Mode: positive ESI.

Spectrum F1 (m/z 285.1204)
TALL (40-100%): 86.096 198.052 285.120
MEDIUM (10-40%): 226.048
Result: Ion formula C14H18N2NaO3+; adduct and structure open. Another ion of the same compound would help confirm this. It comes off at 7.6 min.
Fragment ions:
- 86.096 C5H12N+
- 198.052 C10H9NNaO2+ loss of C4H9NO
- 226.048 C11H9NNaO3+ loss of C3H9N
- 285.120 precursor

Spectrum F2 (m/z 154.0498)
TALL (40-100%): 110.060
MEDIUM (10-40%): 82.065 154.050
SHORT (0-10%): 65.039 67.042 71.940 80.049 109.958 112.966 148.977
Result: Ion formula C7H8NO3+; adduct and structure open. It comes off at 7.6 min.
Fragment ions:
- 82.065 C5H8N+ loss of C2O3
- 110.060 C6H8NO+ loss of CO2
- 154.050 precursor

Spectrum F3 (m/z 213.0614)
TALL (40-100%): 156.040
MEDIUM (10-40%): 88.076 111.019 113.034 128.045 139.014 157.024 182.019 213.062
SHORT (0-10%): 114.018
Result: Ion C7H9N4O4+, likely [M+H]+ of C7H8N4O4; structure open. It comes off at 7.6 min.
Fragment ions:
- 111.019 C4H3N2O2+
- 113.034 C4H5N2O2+
- 114.018 C4H4NO3+ loss of C3H5N3O
- 128.045 C4H6N3O2+ loss of C3H3NO2
- 139.014 C5H3N2O3+ loss of C2H6N2O
- 156.040 C5H6N3O3+ loss of C2H3NO
- 157.024 C5H5N2O4+ loss of C2H4N2
- 182.019 C6H4N3O4+ loss of CH5N
- 213.062 precursor

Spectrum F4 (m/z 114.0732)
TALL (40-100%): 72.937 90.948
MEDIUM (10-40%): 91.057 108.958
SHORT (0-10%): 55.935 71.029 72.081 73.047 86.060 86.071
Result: Unknown. It comes off at 7.6 min.

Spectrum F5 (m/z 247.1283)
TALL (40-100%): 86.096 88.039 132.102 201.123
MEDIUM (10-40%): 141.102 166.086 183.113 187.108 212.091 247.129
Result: C10H18N2O5, [M+H]+: aspartylleucine or an isomer (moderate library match). OC(=O)CC(N)C(=O)NC(CC(C)C)C(=O)O. It comes off at 7.6 min.
Fragment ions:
- 86.096 C5H12N+
- 88.039 C3H6NO2+
- 132.102 C6H14NO2+
- 141.102 C7H13N2O+
- 166.086 C9H12NO2+ loss of CH7NO3
- 183.113 C9H15N2O2+ loss of CH2O2 + H2O
- 187.108 C8H15N2O3+ loss of C2H4O2
- 201.123 C9H17N2O3+ loss of CH2O2
- 212.091 C10H14NO4+ loss of H2O + NH3
- 247.129 precursor

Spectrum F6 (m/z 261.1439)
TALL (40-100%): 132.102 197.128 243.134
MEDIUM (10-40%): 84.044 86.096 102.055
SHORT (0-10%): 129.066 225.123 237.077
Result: Ion formula C11H21N2O5+; adduct and structure open. Class: Carboxylic acids and derivatives. It comes off at 7.7 min.
Fragment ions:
- 84.044 C4H6NO+
- 86.096 C5H12N+
- 102.055 C4H8NO2+
- 132.102 C6H14NO2+
- 197.128 C10H17N2O2+ loss of CH2O2 + H2O
- 225.123 C11H17N2O3+ loss of 2 H2O
- 243.134 C11H19N2O4+ loss of H2O

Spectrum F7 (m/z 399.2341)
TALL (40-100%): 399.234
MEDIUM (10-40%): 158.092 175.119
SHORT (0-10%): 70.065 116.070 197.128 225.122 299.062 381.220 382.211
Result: Ion C17H31N6O5+, likely [M+H]+ of C17H30N6O5; structure open. It comes off at 7.7 min.
Fragment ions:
- 70.065 C4H8N+
- 116.070 C5H10NO2+
- 158.092 C6H12N3O2+
- 175.119 C6H15N4O2+
- 197.128 C10H17N2O2+
- 225.122 C11H17N2O3+
- 399.234 precursor
Possible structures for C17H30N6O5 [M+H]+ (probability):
- CC(C)CC(NC(=O)C1CCC(=O)N1)C(=O)NC(CCCN=C(N)N)C(=O)O (0.45)
- Pyroglutamylisoleucylarginine, CCC(C)C(NC(=O)C1CCC(=O)N1)C(=O)NC(CCCN=C(N)N)C(=O)O (0.12)
- other (0.43)

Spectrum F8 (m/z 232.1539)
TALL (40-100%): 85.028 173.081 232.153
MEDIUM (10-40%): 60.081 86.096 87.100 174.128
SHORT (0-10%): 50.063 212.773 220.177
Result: [M+H]+ of CAR 4:0, C11H21NO4 (rule-based lipid annotation). It comes off at 7.7 min.
Fragment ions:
- 60.081 C3H10N+
- 85.028 C4H5O2+
- 86.096 C5H12N+
- 173.081 C8H13O4+ loss of C3H9N
- 232.153 precursor

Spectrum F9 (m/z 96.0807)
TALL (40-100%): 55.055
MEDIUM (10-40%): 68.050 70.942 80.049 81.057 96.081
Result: Ion formula C6H10N+; adduct and structure open. It comes off at 7.8 min.
Fragment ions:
- 55.055 C4H7+ loss of C2H3N
- 68.050 C4H6N+ loss of C2H4
- 80.049 C5H6N+ loss of CH4
- 96.081 precursor

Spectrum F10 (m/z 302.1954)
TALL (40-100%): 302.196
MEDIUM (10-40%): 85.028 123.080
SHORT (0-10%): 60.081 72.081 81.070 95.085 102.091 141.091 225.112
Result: Fragments are those of a acylcarnitine. Mass fits CAR 8:1;O, C15H27NO5, as [M+H]+. It comes off at 7.8 min.
Fragment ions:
- 60.081 C3H10N+
- 72.081 C4H10N+
- 81.070 C6H9+
- 85.028 C4H5O2+
- 95.085 C7H11+
- 102.091 C5H12NO+
- 123.080 C8H11O+
- 141.091 C8H13O2+
- 225.112 C12H17O4+ loss of C3H11NO
- 302.196 precursor

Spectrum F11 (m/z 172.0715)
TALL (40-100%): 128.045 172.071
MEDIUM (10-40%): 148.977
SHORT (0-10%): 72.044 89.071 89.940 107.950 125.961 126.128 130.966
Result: C6H9N3O3, seen as [M+H]+; assigned to Metronidazole, Cc1ncc([N+](=O)[O-])n1CCO. It comes off at 7.9 min.
Fragment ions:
- 128.045 C4H6N3O2+ loss of C2H4O
- 172.071 precursor
Possible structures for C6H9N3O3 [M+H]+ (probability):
- Metronidazole, Cc1ncc([N+](=O)[O-])n1CCO (0.99)
- other (0.01)

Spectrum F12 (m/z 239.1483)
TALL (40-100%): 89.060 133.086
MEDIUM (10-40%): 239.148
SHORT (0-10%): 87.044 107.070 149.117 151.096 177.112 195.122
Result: Ion formula C10H23O6+; adduct and structure open. Possibly formed in the source. It comes off at 7.9 min.
Fragment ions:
- 89.060 C4H9O2+
- 133.086 C6H13O3+
- 151.096 C6H15O4+ loss of C4H8O2
- 177.112 C8H17O4+ loss of C2H6O2
- 239.148 precursor

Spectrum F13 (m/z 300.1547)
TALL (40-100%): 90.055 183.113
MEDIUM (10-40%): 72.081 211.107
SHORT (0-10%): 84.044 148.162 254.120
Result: Ion C13H22N3O5+, likely [M+H]+ of C13H21N3O5; structure open. It comes off at 7.9 min.
Fragment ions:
- 72.081 C4H10N+
- 84.044 C4H6NO+
- 90.055 C3H8NO2+
- 183.113 C9H15N2O2+
- 211.107 C10H15N2O3+ loss of C3H7NO2
Possible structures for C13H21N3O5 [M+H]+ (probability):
- CC(NC(=O)C(NC(=O)C1CCC(=O)N1)C(C)C)C(=O)O (in silico) (0.12)
- COC(=O)CNC(=O)C(NC(=O)C1CCC(=O)N1)C(C)C (in silico) (0.05)
- other (0.83)

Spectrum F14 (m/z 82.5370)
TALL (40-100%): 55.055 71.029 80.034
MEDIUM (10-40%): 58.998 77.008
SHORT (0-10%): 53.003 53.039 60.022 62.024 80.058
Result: No annotation. It comes off at 8.0 min.

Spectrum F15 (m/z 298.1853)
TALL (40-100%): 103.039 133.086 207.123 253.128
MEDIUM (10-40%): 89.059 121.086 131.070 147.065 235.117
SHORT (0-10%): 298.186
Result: Ion C12H28NO7+, likely [M+NH4]+ of C12H24O7; structure open. Class: Carboxylic acids and derivatives. It comes off at 8.0 min.
Fragment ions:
- 89.059 C4H9O2+
- 103.039 C4H7O3+
- 121.086 C5H13O3+
- 131.070 C6H11O3+
- 133.086 C6H13O3+
- 147.065 C6H11O4+
- 207.123 C9H19O5+ loss of C3H9NO2
- 235.117 C10H19O6+ loss of C2H9NO
- 253.128 C10H21O7+ loss of C2H7N
- 298.186 precursor
Possible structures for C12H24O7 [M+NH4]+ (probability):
- CCOC(=O)COCCOCCOCCOCCO (0.48)
- other (0.52)

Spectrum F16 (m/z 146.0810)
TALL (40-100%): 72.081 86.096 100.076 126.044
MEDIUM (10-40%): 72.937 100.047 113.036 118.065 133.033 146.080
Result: Ion C6H12NO3+, likely [M+H]+ of C6H11NO3; structure open. It comes off at 8.0 min.
Fragment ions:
- 72.081 C4H10N+ loss of C2H2O3
- 100.076 C5H10NO+ loss of CH2O2
- 146.080 precursor
Possible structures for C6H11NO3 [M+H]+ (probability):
- 3-amino-4-methyl-2-oxopentanoic acid, CC(C)C(N)C(=O)C(=O)O (0.08)
- 2-formamido-3-methylbutanoic acid, CC(C)C(NC=O)C(=O)O (0.08)
- other (0.84)

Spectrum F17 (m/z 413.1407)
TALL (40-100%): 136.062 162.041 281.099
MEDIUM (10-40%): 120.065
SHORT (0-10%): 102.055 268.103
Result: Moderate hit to N6-Threonylcarbamoyladenosine, CC(O)C(NC(=O)Nc1ncnc2c1ncn2C1OC(CO)C(O)C1O)C(=O)O; C15H20N6O8 as [M+H]+. The formula is firmer than the structure. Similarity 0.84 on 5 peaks. It comes off at 8.0 min.
Fragment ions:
- 120.065 C4H10NO3+
- 136.062 C5H6N5+
- 162.041 C6H4N5O+
- 281.099 C10H13N6O4+

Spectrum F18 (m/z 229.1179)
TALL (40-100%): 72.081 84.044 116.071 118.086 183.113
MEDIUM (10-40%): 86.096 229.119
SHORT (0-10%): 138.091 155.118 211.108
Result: Ion formula C10H17N2O4+; adduct and structure open. It comes off at 8.1 min.
Fragment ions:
- 72.081 C4H10N+
- 84.044 C4H6NO+
- 86.096 C5H12N+
- 116.071 C5H10NO2+
- 118.086 C5H12NO2+
- 138.091 C8H12NO+ loss of C2H5NO3
- 183.113 C9H15N2O2+ loss of CH2O2
- 229.119 precursor
Possible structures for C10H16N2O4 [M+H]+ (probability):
- Pyroglutamylvaline, CC(C)C(NC(=O)C1CCC(=O)N1)C(=O)O (0.29)
- 3-(3,6-dioxo-5-propan-2-ylpiperazin-2-yl)propanoic acid, CC(C)C1NC(=O)C(CCC(=O)O)NC1=O (0.07)
- other (0.64)

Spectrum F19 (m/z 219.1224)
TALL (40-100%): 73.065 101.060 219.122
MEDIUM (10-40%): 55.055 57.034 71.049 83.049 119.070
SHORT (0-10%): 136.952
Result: Ion formula C10H19O5+; adduct and structure open. It comes off at 8.1 min.
Fragment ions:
- 55.055 C4H7+
- 57.034 C3H5O+
- 71.049 C4H7O+
- 73.065 C4H9O+
- 83.049 C5H7O+
- 101.060 C5H9O2+
- 119.070 C5H11O3+
- 219.122 precursor

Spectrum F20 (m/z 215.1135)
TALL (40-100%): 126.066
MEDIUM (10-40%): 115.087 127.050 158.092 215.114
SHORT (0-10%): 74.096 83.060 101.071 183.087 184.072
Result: Ion C8H15N4O3+, likely [M+H]+ of C8H14N4O3; structure open. It comes off at 8.1 min.
Fragment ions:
- 115.087 C5H11N2O+
- 126.066 C5H8N3O+ loss of C3H7NO2
- 127.050 C5H7N2O2+ loss of C3H8N2O
- 158.092 C6H12N3O2+ loss of C2H3NO
- 215.114 precursor

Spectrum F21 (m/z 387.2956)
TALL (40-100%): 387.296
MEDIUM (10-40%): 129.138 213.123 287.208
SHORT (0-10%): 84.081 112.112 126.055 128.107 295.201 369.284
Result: Ion C19H39N4O4+; neutral C19H38N4O4, RDBE 3; structure open. It comes off at 8.2 min.
Fragment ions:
- 84.081 C5H10N+
- 112.112 C7H14N+
- 126.055 C6H8NO2+
- 128.107 C7H14NO+
- 129.138 C7H17N2+
- 213.123 C10H17N2O3+
- 287.208 C13H27N4O3+
- 295.201 C16H27N2O3+ loss of C3H12N2O
- 369.284 C19H37N4O3+ loss of H2O
- 387.296 precursor

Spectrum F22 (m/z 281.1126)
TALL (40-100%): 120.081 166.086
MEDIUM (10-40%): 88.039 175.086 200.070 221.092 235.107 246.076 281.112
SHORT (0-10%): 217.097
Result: C13H16N2O5, seen as [M+H]+. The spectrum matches Asp-Phe, c1ccc(CC(NC(=O)C(N)CC(=O)O)C(=O)O)cc1 (MSI level 2). It comes off at 8.2 min.
Fragment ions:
- 88.039 C3H6NO2+
- 120.081 C8H10N+ phenylalanine immonium
- 166.086 C9H12NO2+
- 175.086 C10H11N2O+
- 200.070 C12H10NO2+ loss of CH7NO3
- 217.097 C12H13N2O2+ loss of CH2O2 + H2O
- 221.092 C11H13N2O3+ loss of C2H4O2
- 235.107 C12H15N2O3+ loss of CH2O2
- 246.076 C13H12NO4+ loss of H2O + NH3
- 281.112 precursor

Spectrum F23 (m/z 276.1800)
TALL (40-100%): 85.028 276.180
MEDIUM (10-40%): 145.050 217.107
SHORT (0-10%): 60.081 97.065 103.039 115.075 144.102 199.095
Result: CAR 6:0;O, C13H25NO5, [M+H]+; acylcarnitine by its class-specific fragments. It comes off at 8.2 min.
Fragment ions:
- 60.081 C3H10N+
- 85.028 C4H5O2+
- 97.065 C6H9O+
- 103.039 C4H7O3+
- 115.075 C6H11O2+
- 144.102 C7H14NO2+
- 145.050 C6H9O4+
- 199.095 C10H15O4+ loss of C3H11NO
- 217.107 C10H17O5+ loss of C3H9N
- 276.180 precursor

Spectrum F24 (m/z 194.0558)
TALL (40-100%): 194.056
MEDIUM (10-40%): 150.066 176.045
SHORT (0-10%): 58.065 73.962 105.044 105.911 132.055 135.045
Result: Ion C8H8N3O3+, likely [M+H]+ of C8H7N3O3; structure open. It comes off at 8.2 min.
Fragment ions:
- 105.044 C6H5N2+ loss of C2H3NO3
- 132.055 C7H6N3+ loss of CH2O3
- 150.066 C7H8N3O+ loss of CO2
- 176.045 C8H6N3O2+ loss of H2O
- 194.056 precursor

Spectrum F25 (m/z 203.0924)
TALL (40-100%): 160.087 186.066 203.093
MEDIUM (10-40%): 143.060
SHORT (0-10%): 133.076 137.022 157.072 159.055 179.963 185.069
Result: Ion formula C10H11N4O+; adduct and structure open. It comes off at 8.2 min.
Fragment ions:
- 133.076 C8H9N2+ loss of C2H2N2O
- 143.060 C9H7N2+ loss of CH4N2O
- 159.055 C9H7N2O+ loss of CH4N2
- 160.087 C9H10N3+ loss of HNCO
- 186.066 C10H8N3O+ loss of NH3
- 203.093 precursor

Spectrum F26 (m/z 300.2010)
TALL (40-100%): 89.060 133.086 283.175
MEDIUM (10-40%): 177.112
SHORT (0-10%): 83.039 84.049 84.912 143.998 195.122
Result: C12H26O7, seen as [M+NH4]+; assigned to Hexaethylene glycol, OCCOCCOCCOCCOCCOCCO. Class: Organooxygen compounds. It comes off at 8.3 min.
Fragment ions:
- 89.060 C4H9O2+
- 133.086 C6H13O3+
- 283.175 C12H27O7+ loss of NH3
Possible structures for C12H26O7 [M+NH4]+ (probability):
- Hexaethylene glycol, OCCOCCOCCOCCOCCOCCO (0.94)
- other (0.06)

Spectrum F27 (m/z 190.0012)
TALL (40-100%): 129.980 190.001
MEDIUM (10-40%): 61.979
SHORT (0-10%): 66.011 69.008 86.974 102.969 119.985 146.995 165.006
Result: Ion C5H5ClN3O3+, likely [M+H]+ of C5H4ClN3O3; structure open. Class: Diazines. It comes off at 8.4 min.
Fragment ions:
- 61.979 CHClN+
- 102.969 C2ClN2O+ loss of C3H5NO2
- 119.985 C3H3ClNO2+ loss of C2H2N2O
- 129.980 C3HClN3O+ loss of C2H4O2
- 190.001 precursor

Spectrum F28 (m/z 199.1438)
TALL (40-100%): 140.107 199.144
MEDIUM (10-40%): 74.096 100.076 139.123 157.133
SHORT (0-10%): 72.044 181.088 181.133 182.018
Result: Ion formula C10H19N2O2+; adduct and structure open. It comes off at 8.5 min.
Fragment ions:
- 74.096 C4H12N+
- 100.076 C5H10NO+ loss of C5H9NO
- 139.123 C8H15N2+ loss of C2H4O2
- 140.107 C8H14NO+ loss of C2H5NO
- 157.133 C8H17N2O+ loss of C2H2O
- 199.144 precursor

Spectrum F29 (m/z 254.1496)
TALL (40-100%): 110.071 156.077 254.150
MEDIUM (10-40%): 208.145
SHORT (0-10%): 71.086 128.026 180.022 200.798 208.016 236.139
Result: 2-(hexanoylamino)-3-(1H-imidazol-5-yl)propanoic acid, CCCCCC(=O)NC(Cc1cnc[nH]1)C(=O)O or a close isomer (C12H19N3O3, [M+H]+). It comes off at 8.5 min.
Fragment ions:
- 110.071 C5H8N3+
- 156.077 C6H10N3O2+ loss of C6H10O
- 208.145 C11H18N3O+ loss of CH2O2
- 236.139 C12H18N3O2+ loss of H2O
- 254.150 precursor
Possible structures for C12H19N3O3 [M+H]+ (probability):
- 2-(hexanoylamino)-3-(1H-imidazol-5-yl)propanoic acid, CCCCCC(=O)NC(Cc1cnc[nH]1)C(=O)O (0.37)
- His-C6:0, CCCCCC(=O)NC(Cc1ncc[nH]1)C(=O)O (0.04)
- other (0.59)

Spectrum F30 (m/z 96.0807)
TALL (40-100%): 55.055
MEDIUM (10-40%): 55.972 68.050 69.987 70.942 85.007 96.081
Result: Ion formula C6H10N+; adduct and structure open. It comes off at 8.5 min.
Fragment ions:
- 55.055 C4H7+ loss of C2H3N
- 68.050 C4H6N+ loss of C2H4
- 96.081 precursor

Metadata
Species: Homo sapiens
Method: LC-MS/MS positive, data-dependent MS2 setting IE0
Material: cord serum
Project: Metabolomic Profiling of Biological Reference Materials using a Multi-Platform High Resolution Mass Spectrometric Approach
